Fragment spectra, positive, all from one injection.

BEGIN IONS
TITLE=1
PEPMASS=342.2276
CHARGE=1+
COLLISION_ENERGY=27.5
55.0187 128 C3H3O+
55.0551 93 C4H7+
67.0551 397 C5H7+
69.0343 161 C4H5O+
69.0708 154 C5H9+
70.0660 108
79.0548 188 C6H7+
81.0706 315 C6H9+
85.0291 243 C4H5O2+
91.0549 364 C7H7+
93.0705 168 C7H9+
95.0498 132 C6H7O+
95.0860 139 C7H11+
97.0654 463 C6H9O+
105.0704 313 C8H9+
107.0860 227 C8H11+
109.0652 90 C7H9O+
109.1016 457 C8H13+
111.0807 95 C7H11O+
127.0392 159 C6H7O3+
133.1014 470 C10H13+
145.0497 196 C6H9O4+
151.1119 245 C10H15O+
214.1226 163
216.1383 119
240.2323 999 C15H30NO+
244.1334 106 C15H18NO2+ (loss of C3H14O3)
289.1794 106 C18H25O3+ (loss of 2 H2O + NH3)
END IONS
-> The ion is C18H32NO5+. Confidence 0.99.

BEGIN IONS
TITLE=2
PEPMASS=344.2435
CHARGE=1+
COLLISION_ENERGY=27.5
55.0551 67 C4H7+
57.0344 55 C3H5O+
67.0551 229 C5H7+
69.0707 278 C5H9+
71.0500 89 C4H7O+
79.0550 262 C6H7+
81.0343 130 C5H5O+
81.0706 206 C6H9+
91.0549 142 C7H7+
93.0706 195 C7H9+
95.0496 189 C6H7O+
95.0860 122 C7H11+
97.0654 999 C6H9O+
99.0810 56 C6H11O+
104.9928 312
105.0705 118 C8H9+
107.0859 114 C8H11+
109.0652 65 C7H9O+
109.1018 55 C8H13+
115.0757 255 C6H11O2+
119.0861 73 C9H11+
131.0857 105 C10H11+
133.1015 83 C10H13+
177.1268 75 C12H17O+
195.1383 61 C12H19O2+
262.9819 244
273.1857 55 C18H25O2+ (loss of H9NO3)
291.1957 78 C18H27O3+ (loss of 2 H2O + NH3)
END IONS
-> C18H34NO5+; most likely C18H30O5 as [M+NH4]+. No structure assigned. Confidence 0.97.

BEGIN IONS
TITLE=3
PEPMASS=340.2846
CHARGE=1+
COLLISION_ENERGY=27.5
56.0504 169 C3H6N+
58.0660 54 C3H8N+
67.0550 16 C5H7+
70.0659 41 C4H8N+
71.0736 13
72.0815 19 C4H10N+
81.0706 12
82.0657 14 C5H8N+
84.0814 320 C5H10N+
86.0607 128 C4H8NO+
88.0763 187 C4H10NO+
95.0859 15 C7H11+
98.9757 21
102.0917 22 C5H12NO+
111.0804 17 C7H11O+
116.9867 10
134.9967 7
137.0599 12
181.1160 7
189.0521 43
234.1485 27
242.1550 8
248.1639 9
275.9785 18
293.9890 8
322.2031 28
322.2737 18 C20H36NO2+ (loss of H2O)
340.2845 999 C20H38NO3+ precursor
END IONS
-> The ion is C20H38NO3+. Confidence 0.99.

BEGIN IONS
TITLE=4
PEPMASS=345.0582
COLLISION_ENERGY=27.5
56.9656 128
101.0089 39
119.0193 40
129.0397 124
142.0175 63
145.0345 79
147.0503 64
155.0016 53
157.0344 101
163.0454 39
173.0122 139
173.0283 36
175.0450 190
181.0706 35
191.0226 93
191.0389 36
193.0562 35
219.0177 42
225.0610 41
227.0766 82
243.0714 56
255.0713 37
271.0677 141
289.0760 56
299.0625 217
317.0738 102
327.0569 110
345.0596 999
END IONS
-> No confident match or formula.

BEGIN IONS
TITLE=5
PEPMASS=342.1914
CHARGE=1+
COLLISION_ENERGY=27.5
67.0550 29 C5H7+
69.0343 63 C4H5O+
70.0660 29 C4H8N+
71.0499 65 C4H7O+
80.0502 180 C5H6N+
85.0291 138 C4H5O2+
95.0497 352 C6H7O+
95.0860 59 C7H11+
97.0290 48 C5H5O2+
98.0607 34 C5H8NO+
98.9758 41
99.0444 31 C5H7O2+
111.0808 49 C7H11O+
127.0391 87 C6H7O3+
138.0914 172 C8H12NO+
145.0496 77 C6H9O4+
148.0755 50 C9H10NO+
156.1020 104 C8H14NO2+
184.0969 228 C9H14NO3+
208.1334 56 C12H18NO2+
220.1334 32 C13H18NO2+
236.1644 55 C14H22NO2+
250.1434 34 C14H20NO3+ (loss of C3H8O3)
260.1644 40 C16H22NO2+ (loss of CH6O4)
278.1750 314 C16H24NO3+ (loss of CH2O2 + H2O)
296.1859 150 C16H26NO4+ (loss of CH2O2)
324.1801 164 C17H26NO5+ (loss of H2O)
342.1909 999 C17H28NO6+ precursor
END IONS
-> The ion is C17H28NO6+. Confidence 0.98.

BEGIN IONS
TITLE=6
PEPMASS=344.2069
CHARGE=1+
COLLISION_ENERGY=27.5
70.0659 38 C4H8N+
79.0550 13 C6H7+
80.0501 15 C5H6N+
94.0657 16 C6H8N+
95.0495 29 C6H7O+
107.0856 17 C8H11+
108.0810 12 C7H10N+
113.0600 13 C6H9O2+
122.0967 13 C8H12N+
134.0965 16 C9H12N+
136.1119 17 C9H14N+
146.0966 19 C10H12N+
147.0440 16 C9H7O2+
152.1071 14 C9H14NO+
159.0441 12 C10H7O2+
164.1071 32 C10H14NO+
194.1540 13 C12H20NO+
204.1382 20
222.1489 61 C13H20NO2+
236.1648 15 C14H22NO2+
240.1594 99 C13H22NO3+
250.1437 12 C14H20NO3+ (loss of C3H10O3)
268.1546 14 C14H22NO4+ (loss of C3H8O2)
280.1910 69 C16H26NO3+ (loss of CH2O2 + H2O)
298.2012 132 C16H28NO4+ (loss of CH2O2)
308.1858 15 C17H26NO4+ (loss of 2 H2O)
326.1965 80 C17H28NO5+ (loss of H2O)
344.2067 999 C17H30NO6+ precursor
END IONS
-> C17H30NO6+; most likely C17H29NO6 as [M+H]+. No structure assigned. Confidence 0.87.

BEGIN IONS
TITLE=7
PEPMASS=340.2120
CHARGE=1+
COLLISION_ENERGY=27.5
69.0343 64 C4H5O+
81.0341 18 C5H5O+
85.0291 88 C4H5O2+
87.0083 48 C3H3O3+
97.0289 65 C5H5O2+
99.0445 14 C5H7O2+
105.0186 91 C3H5O4+
109.0286 23 C6H5O2+
111.0807 38 C7H11O+
127.0391 78 C6H7O3+
136.1122 16 C9H14N+
145.0496 62 C6H9O4+
164.1069 13 C10H14NO+
179.0340 53 C9H7O4+
182.1177 27 C10H16NO2+
231.0498 26
234.1488 62 C14H20NO2+
248.1644 26 C15H22NO2+ (loss of C3H8O3)
249.0605 25
250.1802 13 C15H24NO2+ (loss of C3H6O3)
262.1798 20 C16H24NO2+ (loss of C2H6O3)
264.1595 13 C15H22NO3+ (loss of C3H8O2)
276.1958 14 C17H26NO2+ (loss of CH2O2 + H2O)
286.1801 19 C18H24NO2+ (loss of 3 H2O)
304.1907 126 C18H26NO3+ (loss of 2 H2O)
308.1861 25 C17H26NO4+ (loss of CH4O)
322.2011 229 C18H28NO4+ (loss of H2O)
340.2117 999 C18H30NO5+ precursor
END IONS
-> The ion is C18H30NO5+. Confidence 0.98.

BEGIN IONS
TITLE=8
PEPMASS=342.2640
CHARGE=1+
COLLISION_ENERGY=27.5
55.0188 212 C3H3O+
55.0551 325 C4H7+
57.0708 287 C4H9+
67.0551 878 C5H7+
69.0705 168 C5H9+
71.0862 133 C5H11+
79.0549 274 C6H7+
81.0706 668 C6H9+
83.0500 192 C5H7O+
83.0863 184 C6H11+
91.0548 522 C7H7+
93.0705 409 C7H9+
95.0497 161 C6H7O+
95.0861 393 C7H11+
105.0704 411 C8H9+
107.0497 152 C7H7O+
107.0860 427 C8H11+
109.1017 608 C8H13+
119.0858 199 C9H11+
121.1014 159 C9H13+
123.1169 186 C9H15+
125.0961 274 C8H13O+
133.1013 913 C10H13+
151.1118 999 C10H15O+
183.1381 305 C11H19O2+
275.2011 557 C18H27O2+ (loss of CH9NO2)
293.2106 210 C18H29O3+ (loss of CH7NO)
307.2276 214 C19H31O3+ (loss of H2O + NH3)
END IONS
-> C19H36NO4+; most likely C19H32O4 as [M+NH4]+. No structure assigned. Confidence 0.99.

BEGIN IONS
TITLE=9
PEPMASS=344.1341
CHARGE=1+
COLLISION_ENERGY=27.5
69.0343 39
85.0291 171 C4H5O2+
91.0547 45 C7H7+
97.0289 34
109.0286 20
119.0495 195 C8H7O+
123.0445 25
127.0392 33
145.0495 39
147.0441 999 C9H7O2+
148.0469 30
165.0548 620 C9H9O3+
166.0582 21
326.1972 21
END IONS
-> C15H22NO8+; most likely C15H18O8 as [M+NH4]+. No structure assigned. Likely class: Organooxygen compounds. Confidence 0.99.
Candidates for C15H18O8 [M+NH4]+, with the chance of each: O=C(O)C=Cc1ccc(OC2OC(CO)C(O)C(O)C2O)cc1 (0.30) | Coumaroyl Hexoside, O=C(C=Cc1ccc(O)cc1)OC1OC(CO)C(O)C(O)C1O (0.08) | O=C(O)C=Cc1ccccc1OC1OC(CO)C(O)C(O)C1O (0.05) | none of these (0.57)

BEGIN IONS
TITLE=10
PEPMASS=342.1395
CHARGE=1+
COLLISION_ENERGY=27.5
55.0187 92 C3H3O+
57.0344 86 C3H5O+
61.0292 36
69.0343 316 C4H5O+
73.0292 54 C3H5O2+
81.0342 41 C5H5O+
84.0814 22
85.0290 999 C4H5O2+
86.0324 22
86.0970 24
97.0289 226 C5H5O2+
99.0445 94 C5H7O2+
101.0239 47 C4H5O3+
109.0286 52 C6H5O2+
115.0394 39
127.0391 680 C6H7O3+
132.1022 21
145.0496 715 C6H9O4+
163.0602 199 C6H11O5+
221.1364 29
223.0606 20
271.0805 29
289.0919 40 C12H17O8+ (loss of 2 H2O + NH3)
325.1116 30
END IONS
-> C12H24NO10+; most likely C12H20O10 as [M+NH4]+. No structure assigned. Confidence 0.98.
Candidates for C12H20O10 [M+NH4]+, with the chance of each: bis-fructose 2',1:2,1'-dianhydride, OCC1OC2(COC3(CO2)OC(CO)C(O)C3O)C(O)C1O (0.11) | OCC1OC(O)C(O)C(O)C1OC1OC2COC(C2O)C1O (0.10) | OCC1OC2OCC3(OCC(O)C(O)C3O)OC2C(O)C1O (0.10) | OCC1OC2OC3C(OC(CO)C(O)C3O)OC2C(O)C1O (0.10) | OCC1OC2OCC3(OC(CO)C(O)C3O)OC2C(O)C1O (0.09) | none of these (0.50)

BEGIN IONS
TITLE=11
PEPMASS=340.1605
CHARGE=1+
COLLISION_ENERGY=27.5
53.0394 39
55.0187 43 C3H3O+
57.0343 55 C3H5O+
61.0293 57 C2H5O2+
69.0343 400 C4H5O+
71.0500 34
73.0291 61 C3H5O2+
81.0342 173 C5H5O+
85.0291 999 C4H5O2+
87.0083 439 C3H3O3+
87.0449 50 C4H7O2+
97.0290 300 C5H5O2+
99.0446 100 C5H7O2+
105.0187 736 C3H5O4+
109.0287 241 C6H5O2+
111.0809 119 C7H11O+
115.0394 192 C5H7O3+
127.0392 701 C6H7O3+
133.0497 71 C5H9O4+
145.0496 393 C6H9O4+
159.0289 75 C6H7O5+
189.0393 31
231.0498 193
234.1488 147
249.0610 91
277.0914 44 C11H17O8+ (loss of C2H9NO)
308.1853 46
322.2008 144
END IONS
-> C13H26NO9+; most likely C13H22O9 as [M+NH4]+. No structure assigned. Confidence 0.97.
Candidates for C13H22O9 [M+NH4]+, with the chance of each: CCCCOC1OC(COC(=O)CC(=O)O)C(O)C(O)C1O (in silico) (0.11) | CC(C)COC1OC(COC(=O)CC(=O)O)C(O)C(O)C1O (in silico) (0.03) | none of these (0.86)

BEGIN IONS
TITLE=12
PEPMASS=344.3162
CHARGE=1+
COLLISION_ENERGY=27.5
55.0552 95 C4H7+
56.0504 40 C3H6N+
57.0708 69 C4H9+
60.0453 536 C2H6NO+
67.0551 199 C5H7+
69.0706 92 C5H9+
70.0660 114 C4H8N+
71.0864 27
81.0706 207 C6H9+
83.0860 59 C6H11+
95.0861 183 C7H11+
97.1019 42 C7H13+
102.0559 26
104.9928 55
109.1014 69 C8H13+
254.2847 27
262.9821 40
266.2843 252 C18H36N+ (loss of C2H6O3)
284.2951 125 C18H38NO+ (loss of C2H4O2)
308.2942 101 C20H38NO+ (loss of 2 H2O)
326.3054 999 C20H40NO2+ (loss of H2O)
327.3086 72
344.3170 30 C20H42NO3+ precursor
END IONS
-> [M+H]+ of Cer 20:0;O2, C20H41NO3. Confidence 0.92.

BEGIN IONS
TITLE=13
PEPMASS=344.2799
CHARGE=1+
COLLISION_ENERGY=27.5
55.0552 590 C4H7+
67.0551 885 C5H7+
69.0707 468 C5H9+
71.0864 251 C5H11+
79.0550 600 C6H7+
81.0707 999 C6H9+
83.0497 254 C5H7O+
83.0863 243 C6H11+
88.0763 346
91.0548 430 C7H7+
93.0704 917 C7H9+
95.0861 575 C7H11+
97.0654 263 C6H9O+
97.1018 235 C7H13+
104.9926 502
105.0703 316 C8H9+
107.0859 416 C8H11+
109.1018 258 C8H13+
119.0862 217 C9H11+
121.1016 277 C9H13+
125.0964 222 C8H13O+
133.1012 229 C10H13+
135.1170 327 C10H15+
139.1118 460 C9H15O+
147.1171 215 C11H15+
149.1324 375 C11H17+
262.9825 436
277.2164 901 C18H29O2+ (loss of CH9NO2)
END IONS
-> The ion is C19H38NO4+. Likely class: Fatty Acyls. Confidence 1.00.

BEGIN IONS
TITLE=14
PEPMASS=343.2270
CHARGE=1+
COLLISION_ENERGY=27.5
55.0552 173 C4H7+
67.0550 281 C5H7+
71.0500 194 C4H7O+
79.0550 217 C6H7+
81.0706 322 C6H9+
91.0548 315 C7H7+
93.0705 691 C7H9+
95.0497 555 C6H7O+
95.0861 793 C7H11+
97.0653 178 C6H9O+
105.0703 778 C8H9+
107.0859 544 C8H11+
109.0653 167 C7H9O+
117.0703 305 C9H9+
119.0858 307 C9H11+
121.0650 188 C8H9O+
121.1015 175 C9H13+
123.0806 256 C8H11O+
130.0780 197 C10H10+•
133.1012 190 C10H13+
135.0805 233 C9H11O+
135.1169 137 C10H15+
145.1013 858 C11H13+
151.0755 447 C9H11O2+
163.1119 577 C11H15O+
165.0911 159 C10H13O2+
221.1536 296 C14H21O2+
343.2267 999 C22H31O3+ precursor
END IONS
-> The ion is C22H31O3+. Confidence 1.00.

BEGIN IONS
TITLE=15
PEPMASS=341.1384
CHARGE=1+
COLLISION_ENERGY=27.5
111.0806 91 C7H11O+
122.0365 78
137.0598 999 C8H9O2+
175.0754 225 C11H11O2+
187.0753 320 C12H11O2+
189.0910 118 C12H13O2+
203.0855 133 C16H11+
211.0755 188 C14H11O2+
217.0856 124 C13H13O3+
219.0806 92 C16H11O+
231.0804 161 C17H11O+
239.0702 145 C15H11O3+
240.0778 94
247.0756 70 C17H11O2+ (loss of C3H10O3)
248.0830 210 C17H12O2+•
255.0652 73 C15H11O4+ (loss of C5H10O)
259.0750 80 C18H11O2+ (loss of C2H10O3)
263.1067 217 C18H15O2+ (loss of C2H6O3)
270.0885 122 C16H14O4+•
271.0964 404 C16H15O4+ (loss of C4H6O)
276.0785 121 C18H12O3+•
279.1012 102 C18H15O3+ (loss of C2H6O2)
283.0967 83 C17H15O4+ (loss of C3H6O)
291.1014 520 C19H15O3+ (loss of CH6O2)
311.1280 133 C19H19O4+ (loss of CH2O)
323.1277 335 C20H19O4+ (loss of H2O)
323.2048 74
341.1385 283 C20H21O5+ precursor
END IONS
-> The ion is C20H21O5+. Confidence 1.00.

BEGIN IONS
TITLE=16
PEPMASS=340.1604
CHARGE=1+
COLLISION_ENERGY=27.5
53.0395 43 C4H5+
55.0187 70 C3H3O+
57.0344 31
61.0294 61 C2H5O2+
69.0343 353 C4H5O+
71.0499 35
73.0293 62 C3H5O2+
81.0342 195 C5H5O+
85.0291 999 C4H5O2+
86.0328 27
87.0083 470 C3H3O3+
97.0291 281 C5H5O2+
99.0446 136 C5H7O2+
105.0188 790 C3H5O4+
108.0450 30
109.0289 210 C6H5O2+
111.0810 55 C7H11O+
127.0392 716 C6H7O3+
129.0183 36
145.0496 347 C6H9O4+
147.0290 25
159.0291 123 C6H7O5+
189.0395 33
231.0499 213
234.1486 65
249.0605 78
308.1849 26
322.2017 62
END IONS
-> C13H26NO9+; most likely C13H22O9 as [M+NH4]+. No structure assigned. Confidence 0.99.
Candidates for C13H22O9 [M+NH4]+, with the chance of each: CCCCOC1OC(COC(=O)CC(=O)O)C(O)C(O)C1O (in silico) (0.11) | CC(C)COC1OC(COC(=O)CC(=O)O)C(O)C(O)C1O (in silico) (0.03) | none of these (0.86)

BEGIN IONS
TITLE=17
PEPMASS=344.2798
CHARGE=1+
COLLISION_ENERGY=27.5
55.0551 425 C4H7+
60.0453 286
67.0551 217 C5H7+
69.0343 85 C4H5O+
69.0708 103 C5H9+
71.0863 184 C5H11+
79.0550 169 C6H7+
81.0707 226 C6H9+
83.0861 272 C6H11+
88.0763 200
93.0704 161 C7H9+
95.0862 82 C7H11+
97.1017 611 C7H13+
99.0811 152 C6H11O+
104.9928 386
107.0860 295 C8H11+
109.1013 100 C8H13+
125.0963 642 C8H13O+
135.0807 120 C9H11O+
135.1170 65 C10H15+
151.1120 66 C10H15O+
153.0910 138 C9H13O2+
203.1279 999 C10H19O4+
262.9819 303
277.2160 381 C18H29O2+ (loss of CH9NO2)
291.2327 120 C19H31O2+ (loss of 2 H2O + NH3)
300.2899 77 C18H38NO2+ (loss of CO2)
309.2417 212 C19H33O3+ (loss of H2O + NH3)
END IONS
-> The ion is C19H38NO4+. Likely class: Fatty Acyls. Confidence 0.97.

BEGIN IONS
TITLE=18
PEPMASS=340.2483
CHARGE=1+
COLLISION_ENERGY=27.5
55.0187 94 C3H3O+
55.0551 303 C4H7+
57.0343 108 C3H5O+
67.0550 624 C5H7+
68.0585 88
69.0706 182 C5H9+
79.0550 209 C6H7+
81.0706 633 C6H9+
82.0740 104
83.0498 529 C5H7O+
85.0654 103 C5H9O+
91.0548 367 C7H7+
93.0704 287 C7H9+
95.0497 68 C6H7O+
95.0861 175 C7H11+
105.0703 372 C8H9+
107.0859 364 C8H11+
109.1016 591 C8H13+
121.1016 65 C9H13+
123.1170 172 C9H15+
131.0858 68 C10H11+
133.1012 988 C10H13+
151.1118 999 C10H15O+
179.1068 130 C11H15O2+
183.1380 319 C11H19O2+
273.1854 75 C18H25O2+ (loss of CH9NO2)
291.1954 78 C18H27O3+ (loss of CH7NO)
305.2115 75 C19H29O3+ (loss of H2O + NH3)
END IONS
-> C19H34NO4+; most likely C19H30O4 as [M+NH4]+. No structure assigned. Confidence 0.96.

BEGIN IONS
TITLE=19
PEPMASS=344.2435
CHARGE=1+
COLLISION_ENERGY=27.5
55.0550 141 C4H7+
57.0344 184 C3H5O+
67.0551 422 C5H7+
69.0707 999 C5H9+
71.0499 507 C4H7O+
79.0550 485 C6H7+
81.0342 316 C5H5O+
81.0706 722 C6H9+
91.0549 277 C7H7+
93.0704 491 C7H9+
95.0498 410 C6H7O+
95.0859 267 C7H11+
97.0654 884 C6H9O+
104.9927 480
105.0702 237 C8H9+
107.0859 251 C8H11+
109.0648 268 C7H9O+
115.0757 727 C6H11O2+
117.0701 185 C9H9+
119.0858 203 C9H11+
123.0803 122 C8H11O+
131.0859 190 C10H11+
133.1015 180 C10H13+
135.1168 146 C10H15+
159.1172 168 C12H15+
262.9815 468
291.1944 133
314.0737 163
END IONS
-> C18H34NO5+; most likely C18H30O5 as [M+NH4]+. No structure assigned. Confidence 0.96.

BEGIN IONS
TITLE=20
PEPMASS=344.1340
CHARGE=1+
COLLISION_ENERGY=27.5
69.0343 33
85.0290 164 C4H5O2+
91.0548 42 C7H7+
97.0289 41 C5H5O2+
119.0494 152 C8H7O+
123.0441 23
127.0390 27
145.0494 36
147.0440 999 C9H7O2+
148.0473 37
165.0547 616 C9H9O3+
166.0580 25
180.0868 21
END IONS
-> C15H22NO8+; most likely C15H18O8 as [M+NH4]+. No structure assigned. Likely class: Organooxygen compounds. Confidence 1.00.
Candidates for C15H18O8 [M+NH4]+, with the chance of each: O=C(O)C=Cc1ccc(OC2OC(CO)C(O)C(O)C2O)cc1 (0.30) | Coumaroyl Hexoside, O=C(C=Cc1ccc(O)cc1)OC1OC(CO)C(O)C(O)C1O (0.08) | O=C(O)C=Cc1ccccc1OC1OC(CO)C(O)C(O)C1O (0.05) | none of these (0.57)

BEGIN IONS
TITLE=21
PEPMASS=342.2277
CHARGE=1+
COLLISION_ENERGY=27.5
55.0187 15 C3H3O+
55.0550 14 C4H7+
70.0660 23 C4H8N+
79.0550 23 C6H7+
94.0658 18 C6H8N+
107.0858 16 C8H11+
108.0812 23 C7H10N+
110.0968 15 C7H12N+
122.0967 24 C8H12N+
125.0599 16 C7H9O2+
132.0810 19 C9H10N+
134.0965 26 C9H12N+
136.1124 25 C9H14N+
146.0963 18 C10H12N+
148.1120 15 C10H14N+
150.0909 23 C9H12NO+
160.1122 37 C11H14N+
162.1277 35 C11H16N+
178.1226 40 C11H16NO+
196.1331 28 C11H18NO2+
236.1644 80 C14H22NO2+
248.1646 27 C15H22NO2+ (loss of C3H10O3)
266.1754 25 C15H24NO3+ (loss of C3H8O2)
292.1910 16 C17H26NO3+ (loss of CH6O2)
310.2010 41 C17H28NO4+ (loss of CH4O)
324.2168 162 C18H30NO4+ (loss of H2O)
325.2203 16
342.2274 999 C18H32NO5+ precursor
END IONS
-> C18H32NO5+; most likely C18H31NO5 as [M+H]+. No structure assigned. Confidence 0.95.

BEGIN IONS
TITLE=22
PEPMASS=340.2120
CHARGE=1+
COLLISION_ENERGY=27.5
69.0343 124 C4H5O+
70.0660 41 C4H8N+
96.0811 14
110.0967 17
111.0808 581 C7H11O+
112.0840 14
180.1387 15
206.1539 108 C13H20NO+
208.1335 22
234.1488 689 C14H20NO2+
235.1521 37
294.2057 40 C17H28NO3+ (loss of CH2O2)
308.1855 198 C17H26NO4+ (loss of CH4O)
322.2012 601 C18H28NO4+ (loss of H2O)
323.2050 35
340.2118 999 C18H30NO5+ precursor
END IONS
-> C18H30NO5+; most likely C18H29NO5 as [M+H]+. No structure assigned. Confidence 0.97.

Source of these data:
Species named by the depositors: Stemona japonica
Mass spectrometer: Q Exactive
Dataset: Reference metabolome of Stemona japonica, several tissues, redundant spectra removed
